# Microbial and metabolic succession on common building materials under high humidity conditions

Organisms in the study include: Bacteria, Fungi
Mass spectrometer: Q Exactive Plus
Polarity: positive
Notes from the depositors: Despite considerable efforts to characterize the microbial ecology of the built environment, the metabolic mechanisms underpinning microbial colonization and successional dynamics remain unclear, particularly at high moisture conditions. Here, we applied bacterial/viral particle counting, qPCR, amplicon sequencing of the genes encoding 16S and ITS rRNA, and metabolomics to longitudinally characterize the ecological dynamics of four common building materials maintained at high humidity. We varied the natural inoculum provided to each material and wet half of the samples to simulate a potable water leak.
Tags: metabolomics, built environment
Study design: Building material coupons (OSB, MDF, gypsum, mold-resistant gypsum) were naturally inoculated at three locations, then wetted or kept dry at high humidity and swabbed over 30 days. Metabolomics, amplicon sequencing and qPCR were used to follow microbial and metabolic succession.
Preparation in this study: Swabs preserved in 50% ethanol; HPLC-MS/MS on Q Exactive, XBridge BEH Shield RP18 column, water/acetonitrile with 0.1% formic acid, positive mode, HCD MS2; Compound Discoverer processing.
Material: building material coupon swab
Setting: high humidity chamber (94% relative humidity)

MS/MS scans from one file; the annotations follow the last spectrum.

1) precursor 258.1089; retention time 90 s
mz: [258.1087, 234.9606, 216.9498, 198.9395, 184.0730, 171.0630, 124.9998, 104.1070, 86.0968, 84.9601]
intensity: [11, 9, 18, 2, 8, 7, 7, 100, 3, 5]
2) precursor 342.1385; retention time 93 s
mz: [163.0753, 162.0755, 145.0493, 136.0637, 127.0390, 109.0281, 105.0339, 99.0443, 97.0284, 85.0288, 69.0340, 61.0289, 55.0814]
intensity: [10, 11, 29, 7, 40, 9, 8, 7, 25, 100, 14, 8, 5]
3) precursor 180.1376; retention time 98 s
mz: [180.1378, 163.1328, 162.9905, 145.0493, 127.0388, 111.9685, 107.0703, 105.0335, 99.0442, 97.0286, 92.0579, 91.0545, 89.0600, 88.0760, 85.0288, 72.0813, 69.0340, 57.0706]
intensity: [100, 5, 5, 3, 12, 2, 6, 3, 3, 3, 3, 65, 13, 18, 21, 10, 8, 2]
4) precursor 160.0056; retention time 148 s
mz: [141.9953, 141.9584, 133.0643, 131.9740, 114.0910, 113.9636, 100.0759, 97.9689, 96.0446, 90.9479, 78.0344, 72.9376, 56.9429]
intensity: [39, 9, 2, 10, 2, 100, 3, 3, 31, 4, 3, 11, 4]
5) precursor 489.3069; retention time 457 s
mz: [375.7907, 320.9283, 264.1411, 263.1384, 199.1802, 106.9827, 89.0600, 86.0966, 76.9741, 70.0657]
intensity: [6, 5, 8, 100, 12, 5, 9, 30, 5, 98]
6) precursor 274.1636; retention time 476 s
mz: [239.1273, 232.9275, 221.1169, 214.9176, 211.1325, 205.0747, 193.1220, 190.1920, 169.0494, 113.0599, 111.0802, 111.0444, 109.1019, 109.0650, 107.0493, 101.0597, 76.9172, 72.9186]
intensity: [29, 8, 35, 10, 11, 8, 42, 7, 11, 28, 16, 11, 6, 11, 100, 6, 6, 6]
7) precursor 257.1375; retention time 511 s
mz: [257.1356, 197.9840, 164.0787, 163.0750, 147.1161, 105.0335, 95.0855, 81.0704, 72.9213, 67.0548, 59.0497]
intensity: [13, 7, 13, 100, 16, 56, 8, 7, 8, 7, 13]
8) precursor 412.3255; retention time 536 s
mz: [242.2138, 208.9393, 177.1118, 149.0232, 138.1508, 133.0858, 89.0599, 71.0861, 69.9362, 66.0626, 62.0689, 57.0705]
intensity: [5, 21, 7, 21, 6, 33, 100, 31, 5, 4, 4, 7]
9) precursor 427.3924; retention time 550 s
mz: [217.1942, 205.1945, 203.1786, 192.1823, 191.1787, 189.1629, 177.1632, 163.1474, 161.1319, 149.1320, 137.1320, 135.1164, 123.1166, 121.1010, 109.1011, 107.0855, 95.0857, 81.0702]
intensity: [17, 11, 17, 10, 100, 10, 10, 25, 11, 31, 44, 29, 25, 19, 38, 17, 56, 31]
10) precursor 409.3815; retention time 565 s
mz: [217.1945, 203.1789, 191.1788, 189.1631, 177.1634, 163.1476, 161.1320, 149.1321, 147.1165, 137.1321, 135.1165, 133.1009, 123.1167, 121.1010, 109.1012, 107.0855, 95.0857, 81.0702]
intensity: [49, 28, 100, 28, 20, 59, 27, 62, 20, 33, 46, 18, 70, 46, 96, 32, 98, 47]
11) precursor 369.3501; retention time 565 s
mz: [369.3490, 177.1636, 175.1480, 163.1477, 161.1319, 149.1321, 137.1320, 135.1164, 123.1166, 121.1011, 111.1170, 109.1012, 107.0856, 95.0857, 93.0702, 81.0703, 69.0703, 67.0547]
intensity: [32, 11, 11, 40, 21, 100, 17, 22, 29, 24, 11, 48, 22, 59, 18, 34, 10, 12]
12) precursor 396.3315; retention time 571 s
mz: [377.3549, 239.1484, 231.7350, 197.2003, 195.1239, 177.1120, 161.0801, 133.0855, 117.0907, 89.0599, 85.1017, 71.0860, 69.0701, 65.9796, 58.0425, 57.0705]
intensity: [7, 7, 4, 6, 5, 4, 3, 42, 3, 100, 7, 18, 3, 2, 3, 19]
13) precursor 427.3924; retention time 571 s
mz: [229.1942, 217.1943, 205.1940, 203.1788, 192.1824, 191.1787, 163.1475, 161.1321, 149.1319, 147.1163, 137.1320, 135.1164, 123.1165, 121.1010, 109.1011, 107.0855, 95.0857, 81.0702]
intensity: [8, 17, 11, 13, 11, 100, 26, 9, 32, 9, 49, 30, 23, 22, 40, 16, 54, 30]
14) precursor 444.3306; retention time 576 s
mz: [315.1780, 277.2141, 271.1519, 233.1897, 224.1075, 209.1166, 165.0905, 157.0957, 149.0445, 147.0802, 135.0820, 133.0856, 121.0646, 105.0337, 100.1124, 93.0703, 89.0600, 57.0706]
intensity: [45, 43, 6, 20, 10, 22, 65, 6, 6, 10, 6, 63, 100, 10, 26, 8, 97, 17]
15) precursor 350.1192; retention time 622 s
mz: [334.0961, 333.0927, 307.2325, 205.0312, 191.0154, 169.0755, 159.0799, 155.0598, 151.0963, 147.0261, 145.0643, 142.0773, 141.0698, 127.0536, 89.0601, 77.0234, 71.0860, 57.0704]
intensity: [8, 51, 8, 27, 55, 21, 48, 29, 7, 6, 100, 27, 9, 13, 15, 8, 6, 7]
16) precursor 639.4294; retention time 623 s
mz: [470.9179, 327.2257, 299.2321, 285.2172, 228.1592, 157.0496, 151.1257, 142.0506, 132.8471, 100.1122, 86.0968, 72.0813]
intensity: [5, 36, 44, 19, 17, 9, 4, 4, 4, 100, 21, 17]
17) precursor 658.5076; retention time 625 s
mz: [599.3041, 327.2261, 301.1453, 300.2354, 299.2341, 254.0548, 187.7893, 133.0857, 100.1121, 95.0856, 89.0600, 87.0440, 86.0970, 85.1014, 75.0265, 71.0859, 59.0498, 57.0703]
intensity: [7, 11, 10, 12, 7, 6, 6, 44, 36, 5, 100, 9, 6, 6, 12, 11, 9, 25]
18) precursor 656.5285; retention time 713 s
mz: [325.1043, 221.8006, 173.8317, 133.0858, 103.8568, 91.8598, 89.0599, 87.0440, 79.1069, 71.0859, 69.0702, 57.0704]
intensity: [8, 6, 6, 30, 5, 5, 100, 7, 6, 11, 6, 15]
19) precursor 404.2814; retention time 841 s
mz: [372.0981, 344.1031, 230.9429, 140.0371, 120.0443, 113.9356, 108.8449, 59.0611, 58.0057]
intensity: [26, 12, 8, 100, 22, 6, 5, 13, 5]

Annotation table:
1 (258.1089): [M+H]+ of C8H20NO6P. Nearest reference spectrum Glycero-3-phosphocholine, C[N+](C)(C)CCOP(=O)([O-])OCC(O)CO; the fit is partial, so an isomer is as likely. Class: Lipids and lipid-like molecules > Glycerophospholipids.
Peak formulas, by exact mass: m/z 86.0968 C5H12N+ | m/z 104.1070 C5H14NO+ | m/z 124.9998 C2H6O4P+ | m/z 184.0730 C5H15NO4P+ loss of C3H6O2 | m/z 258.1087 C8H21NO6P+ precursor
2 (342.1385): C12H24NO10+; most likely C12H20O10 as [M+NH4]+. No structure assigned. (p = 0.95).
Peak formulas, by exact mass: m/z 61.0289 C2H5O2+ | m/z 69.0340 C4H5O+ | m/z 85.0288 C4H5O2+ | m/z 97.0284 C5H5O2+ | m/z 99.0443 C5H7O2+ | m/z 105.0339 C7H5O+ | m/z 109.0281 C6H5O2+ | m/z 127.0390 C6H7O3+ | m/z 145.0493 C6H9O4+ | m/z 162.0755 C6H12NO4+ | m/z 163.0753 C10H11O2+
Candidates for C12H20O10 [M+NH4]+, with the chance of each: bis-fructose 2',1:2,1'-dianhydride, OCC1OC2(COC3(CO2)OC(CO)C(O)C3O)C(O)C1O (11%) | OCC1OC(O)C(O)C(O)C1OC1OC2COC(C2O)C1O (10%) | OCC1OC2OCC3(OCC(O)C(O)C3O)OC2C(O)C1O (10%) | OCC1OC2OC3C(OC(CO)C(O)C3O)OC2C(O)C1O (10%) | OCC1OC2OCC3(OC(CO)C(O)C3O)OC2C(O)C1O (9%) | none of these (50%)
3 (180.1376): Composition C11H18NO+; not identified further. (p = 0.92).
Peak formulas, by exact mass: m/z 69.0340 C4H5O+ | m/z 72.0813 C4H10N+ | m/z 88.0760 C4H10NO+ loss of C7H8 | m/z 91.0545 C7H7+ loss of C4H11NO | m/z 180.1378 C11H18NO+ precursor
4 (160.0056): Composition C5H6NO3S+; not identified further. (p = 1.00).
Peak formulas, by exact mass: m/z 96.0446 C5H6NO+ loss of O2S | m/z 113.9636 C3NO2S+ loss of C2H6O | m/z 131.9740 C3H2NO3S+ loss of C2H4 | m/z 141.9953 C5H4NO2S+ loss of H2O
5 (489.3069): C26H41N4O5+; most likely C26H40N4O5 as [M+H]+. No structure assigned. (p = 0.98).
Peak formulas, by exact mass: m/z 70.0657 C4H8N+ | m/z 86.0966 C5H12N+ | m/z 199.1802 C11H23N2O+ | m/z 263.1384 C14H19N2O3+
Candidates for C26H40N4O5 [M+H]+, with the chance of each: CCC(C)C(NC(=O)C(N)CC(C)C)C(=O)N1CCCC1C(=O)NC(Cc1ccccc1)C(=O)O (in silico) (7%) | CC(C)CC(N)C(=O)NC(CC(C)C)C(=O)N1CCCC1C(=O)NC(Cc1ccccc1)C(=O)O (in silico) (5%) | CCC(C)C(N)C(=O)NC(C(=O)N1CCCC1C(=O)NC(Cc1ccccc1)C(=O)O)C(C)CC (in silico) (4%) | CCC(C)C(N)C(=O)NC(CC(C)C)C(=O)N1CCCC1C(=O)NC(Cc1ccccc1)C(=O)O (in silico) (3%) | none of these (81%)
6 (274.1636): C13H24NO5+; most likely C13H20O5 as [M+NH4]+. No structure assigned. (p = 0.93).
Peak formulas, by exact mass: m/z 101.0597 C5H9O2+ | m/z 107.0493 C7H7O+ | m/z 109.0650 C7H9O+ | m/z 109.1019 C8H13+ | m/z 111.0444 C6H7O2+ | m/z 111.0802 C7H11O+ | m/z 113.0599 C6H9O2+ | m/z 193.1220 C12H17O2+ loss of CH7NO3 | m/z 211.1325 C12H19O3+ loss of CH5NO2 | m/z 221.1169 C13H17O3+ loss of 2 H2O + NH3 | m/z 239.1273 C13H19O4+ loss of H2O + NH3
7 (257.1375): Composition C13H21O5+; not identified further. This ion alone may not settle the call.
Peak formulas, by exact mass: m/z 59.0497 C3H7O+ | m/z 67.0548 C5H7+ | m/z 81.0704 C6H9+ | m/z 95.0855 C7H11+ | m/z 105.0335 C7H5O+ | m/z 147.1161 C11H15+ | m/z 163.0750 C10H11O2+ loss of C3H10O3 | m/z 257.1356 C13H21O5+ precursor
8 (412.3255): C20H46NO7+; most likely C20H42O7 as [M+NH4]+. No structure assigned. Class: Organooxygen compounds. (p = 0.95).
Peak formulas, by exact mass: m/z 57.0705 C4H9+ | m/z 71.0861 C5H11+ | m/z 89.0599 C4H9O2+ | m/z 133.0858 C6H13O3+ | m/z 177.1118 C8H17O4+
Candidates for C20H42O7 [M+NH4]+, with the chance of each: CCCCCCCCOCCOCCOCCOCCOCCOCCO (47%) | CCCCC(CC)COCCOCCOCCOCCOCCOCCO (4%) | none of these (49%)
9 (427.3924): C30H51O+; most likely C30H50O as [M+H]+. No structure assigned. Class: Prenol lipids. (p = 0.94).
Peak formulas, by exact mass: m/z 81.0702 C6H9+ | m/z 95.0857 C7H11+ | m/z 107.0855 C8H11+ | m/z 109.1011 C8H13+ | m/z 121.1010 C9H13+ | m/z 123.1166 C9H15+ | m/z 135.1164 C10H15+ | m/z 137.1320 C10H17+ | m/z 149.1320 C11H17+ | m/z 161.1319 C12H17+ | m/z 163.1474 C12H19+ | m/z 177.1632 C13H21+ | m/z 189.1629 C14H21+ | m/z 191.1787 C14H23+ | m/z 203.1786 C15H23+ | m/z 205.1945 C15H25+ | m/z 217.1942 C16H25+
Candidates for C30H50O [M+H]+, with the chance of each: Friedelin, CC1C(=O)CCC2C1(C)CCC1C2(C)CCC2(C)C3CC(C)(C)CCC3(C)CCC12C (48%) | Germanicol, CC1(C)C=C2C3CCC4C5(C)CCC(O)C(C)(C)C5CCC4(C)C3(C)CCC2(C)CC1 (8%) | CC1C(=O)CCC2C1(C)CCC1(C)C3(C)CCC4(C)CCC(C)(C)CC4C3CCC21C (5%) | CC1CC(C)(C)CC2C1CCC1(C)C3CCC4(C)C(C)C(=O)CCC4C3(C)CCC21C (3%) | none of these (36%)
10 (409.3815): Composition C30H49+; not identified further.
Peak formulas, by exact mass: m/z 81.0702 C6H9+ | m/z 95.0857 C7H11+ | m/z 107.0855 C8H11+ | m/z 109.1012 C8H13+ | m/z 121.1010 C9H13+ | m/z 123.1167 C9H15+ | m/z 133.1009 C10H13+ | m/z 135.1165 C10H15+ | m/z 137.1321 C10H17+ | m/z 147.1165 C11H15+ | m/z 149.1321 C11H17+ | m/z 161.1320 C12H17+ | m/z 163.1476 C12H19+ | m/z 177.1634 C13H21+ | m/z 189.1631 C14H21+ | m/z 191.1788 C14H23+ | m/z 203.1789 C15H23+ | m/z 217.1945 C16H25+
11 (369.3501): Composition C27H45+; not identified further. (p = 1.00).
Peak formulas, by exact mass: m/z 67.0547 C5H7+ | m/z 69.0703 C5H9+ | m/z 81.0703 C6H9+ | m/z 93.0702 C7H9+ | m/z 95.0857 C7H11+ | m/z 107.0856 C8H11+ | m/z 109.1012 C8H13+ | m/z 111.1170 C8H15+ | m/z 121.1011 C9H13+ | m/z 123.1166 C9H15+ | m/z 135.1164 C10H15+ | m/z 137.1320 C10H17+ | m/z 149.1321 C11H17+ | m/z 161.1319 C12H17+ | m/z 163.1477 C12H19+ | m/z 175.1480 C13H19+ | m/z 177.1636 C13H21+ | m/z 369.3490 C27H45+ precursor
12 (396.3315): C20H46NO6+; most likely C20H42O6 as [M+NH4]+. No structure assigned.
Peak formulas, by exact mass: m/z 57.0705 C4H9+ | m/z 71.0860 C5H11+ | m/z 85.1017 C6H13+ | m/z 89.0599 C4H9O2+ | m/z 133.0855 C6H13O3+ | m/z 177.1120 C8H17O4+ | m/z 239.1484 C10H23O6+
Candidates for C20H42O6 [M+NH4]+, with the chance of each: 2-[2-[2-[2-(2-decoxyethoxy)ethoxy]ethoxy]ethoxy]ethanol, CCCCCCCCCCOCCOCCOCCOCCOCCO (52%) | CCCCC(C)CCCCOCCOCCOCCOCCOCCO (6%) | CCCCCCC(C)CCOCCOCCOCCOCCOCCO (5%) | CC(C)CCCCCCCOCCOCCOCCOCCOCCO (4%) | CCCCCC(C)CCCOCCOCCOCCOCCOCCO (4%) | none of these (29%)
13 (427.3924): C30H51O+; most likely C30H50O as [M+H]+. No structure assigned. Class: Prenol lipids.
Peak formulas, by exact mass: m/z 81.0702 C6H9+ | m/z 95.0857 C7H11+ | m/z 107.0855 C8H11+ | m/z 109.1011 C8H13+ | m/z 121.1010 C9H13+ | m/z 123.1165 C9H15+ | m/z 135.1164 C10H15+ | m/z 137.1320 C10H17+ | m/z 147.1163 C11H15+ | m/z 149.1319 C11H17+ | m/z 161.1321 C12H17+ | m/z 163.1475 C12H19+ | m/z 191.1787 C14H23+ | m/z 203.1788 C15H23+ | m/z 205.1940 C15H25+ | m/z 217.1943 C16H25+ | m/z 229.1942 C17H25+
Candidates for C30H50O [M+H]+, with the chance of each: Friedelin, CC1C(=O)CCC2C1(C)CCC1C2(C)CCC2(C)C3CC(C)(C)CCC3(C)CCC12C (48%) | Germanicol, CC1(C)C=C2C3CCC4C5(C)CCC(O)C(C)(C)C5CCC4(C)C3(C)CCC2(C)CC1 (8%) | CC1C(=O)CCC2C1(C)CCC1(C)C3(C)CCC4(C)CCC(C)(C)CC4C3CCC21C (5%) | CC1CC(C)(C)CC2C1CCC1(C)C3CCC4(C)C(C)C(=O)CCC4C3(C)CCC21C (3%) | none of these (36%)
14 (444.3306): Composition C24H46NO6+; not identified further. Class: Benzene and substituted derivatives. (p = 1.00).
Peak formulas, by exact mass: m/z 57.0706 C4H9+ | m/z 93.0703 C7H9+ | m/z 105.0337 C7H5O+ | m/z 121.0646 C8H9O+ | m/z 147.0802 C10H11O+ | m/z 149.0445 C5H9O5+ | m/z 165.0905 C10H13O2+ | m/z 209.1166 C12H17O3+ | m/z 233.1897 C16H25O+ | m/z 271.1519 C14H23O5+ | m/z 315.1780 C16H27O6+
15 (350.1192): C21H20NO2S+; most likely C21H16O2S as [M+NH4]+. No structure assigned. Class: Naphthalenes.
Peak formulas, by exact mass: m/z 57.0704 C4H9+ | m/z 71.0860 C5H11+ | m/z 127.0536 C10H7+ | m/z 141.0698 C11H9+ | m/z 142.0773 C11H10+• | m/z 145.0643 C10H9O+ | m/z 147.0261 C9H7S+ | m/z 159.0799 C11H11O+ | m/z 191.0154 C10H7O2S+ | m/z 205.0312 C11H9O2S+ | m/z 333.0927 C21H17O2S+ loss of NH3
Candidates for C21H16O2S [M+NH4]+, with the chance of each: Cc1ccc(S(=O)(=O)c2cccc3ccccc23)c2ccccc12 (in silico) (8%) | Cc1ccc2cc(S(=O)(=O)c3ccc4ccccc4c3)ccc2c1 (in silico) (6%) | none of these (86%)
16 (639.4294): C33H59N4O8+; most likely C33H58N4O8 as [M+H]+. No structure assigned. Class: Peptidomimetics. (p = 0.95).
Peak formulas, by exact mass: m/z 72.0813 C4H10N+ | m/z 86.0968 C5H12N+ | m/z 100.1122 C6H14N+ | m/z 142.0506 C6H8NO3+ | m/z 157.0496 C7H9O4+ | m/z 228.1592 C12H22NO3+ | m/z 285.2172 C15H29N2O3+ | m/z 299.2321 C16H31N2O3+ | m/z 327.2257 C17H31N2O4+
Candidates for C33H58N4O8 [M+H]+, with the chance of each: Sporidesmolide-I, CC(C)CC1N=C(O)C(C(C)C)N=C(O)C(C(C)C)OC(=O)C(CC(C)C)N(C)C(=O)C(C(C)C)N=C(O)C(C(C)C)OC1=O (30%) | CC(C)CC1NC(=O)C(C(C)C)NC(=O)CC(C)COC(=O)C(CC(C)C)N(C)C(=O)C(C(C)C)NC(=O)C(C(C)C)OC1=O (15%) | none of these (55%)
17 (658.5076): Composition C33H72NO11+; not identified further. Class: Organooxygen compounds.
Peak formulas, by exact mass: m/z 57.0703 C4H9+ | m/z 59.0498 C3H7O+ | m/z 71.0859 C5H11+ | m/z 85.1014 C6H13+ | m/z 87.0440 C4H7O2+ | m/z 89.0600 C4H9O2+ | m/z 95.0856 C7H11+ | m/z 133.0857 C6H13O3+
18 (656.5285): C34H74NO10+; most likely C34H70O10 as [M+NH4]+. No structure assigned.
Peak formulas, by exact mass: m/z 57.0704 C4H9+ | m/z 69.0702 C5H9+ | m/z 71.0859 C5H11+ | m/z 87.0440 C4H7O2+
Candidates for C34H70O10 [M+NH4]+, with the chance of each: CCCCCCCCCCCCCCCCOCCOCCOCCOCCOCCOCCOCCOCCOCCO (51%) | none of these (49%)
19 (404.2814): C21H42NO4S+; most likely C21H41NO4S as [M+H]+. No structure assigned. Class: Fatty Acyls. (p = 0.96).
Peak formulas, by exact mass: m/z 120.0443 C7H6NO+ | m/z 140.0371 C3H10NO3S+
Candidates for C21H41NO4S [M+H]+, with the chance of each: 2-[methyl-[(Z)-octadec-9-enoyl]amino]ethanesulfonic acid, CCCCCCCCC=CCCCCCCCC(=O)N(C)CCS(=O)(=O)O (54%) | none of these (46%)
